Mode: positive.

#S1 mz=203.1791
67.0548,57% (C5H7+ (C10H16 lost))
93.0704,61% (C7H9+ (C8H14 lost))
105.0703,100% (C8H9+ (C7H14 lost))
131.0859,5% (C10H11+ (C5H12 lost))
133.1013,73% (C10H13+ (C5H10 lost))
161.1325,45% (C12H17+ (C3H6 lost))
175.1481,21% (C13H19+ (C2H4 lost))
Best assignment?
Ion formula C15H23+; adduct and structure open. Estimated probability 0.96.

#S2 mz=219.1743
67.0549,8% (C5H7+ (C10H16O lost))
93.0704,8% (C7H9+ (C8H14O lost))
107.0860,9% (C8H11+ (C7H12O lost))
133.1013,6% (C10H13+ (C5H10O lost))
145.1013,7% (C11H13+ (C4H10O lost))
201.1639,14% (C15H21+ (H2O lost))
219.1744,100% (C15H23O+ (precursor))
Identity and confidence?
Ion formula C15H23O+; adduct and structure open. Estimated probability 1.00.

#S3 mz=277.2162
79.0548,100% (C6H7+ (C12H22O2 lost))
91.0548,34% (C7H7+ (C11H22O2 lost))
107.0860,72% (C8H11+ (C10H18O2 lost))
119.0860,18% (C9H11+ (C9H18O2 lost))
133.1013,18% (C10H13+ (C8H16O2 lost))
147.1169,12% (C11H15+ (C7H14O2 lost))
235.1696,46% (C15H23O2+ (C3H6 lost))
Identity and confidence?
Ion formula C18H29O2+; adduct and structure open. Estimated probability 1.00.

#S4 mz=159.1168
67.0550,7% (C5H7+ (C7H8 lost))
117.0702,74% (C9H9+ (C3H6 lost))
129.0700,57% (C10H9+ (C2H6 lost))
143.0857,7% (C11H11+ (CH4 lost))
144.0934,100% (C11H12+•)
Annotation?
Ion formula C12H15+; adduct and structure open. Estimated probability 0.99.

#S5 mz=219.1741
79.0548,5% (C6H7+ (C9H16O lost))
93.0704,16% (C7H9+ (C8H14O lost))
105.0704,14% (C8H9+ (C7H14O lost))
119.0859,16% (C9H11+ (C6H12O lost))
131.0855,7% (C10H11+ (C5H12O lost))
135.1171,7% (C10H15+ (C5H8O lost))
191.1797,6% (C14H23+ (CO lost))
219.1745,100% (C15H23O+ (precursor))
Which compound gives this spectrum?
Ion formula C15H23O+; adduct and structure open. Estimated probability 0.98.
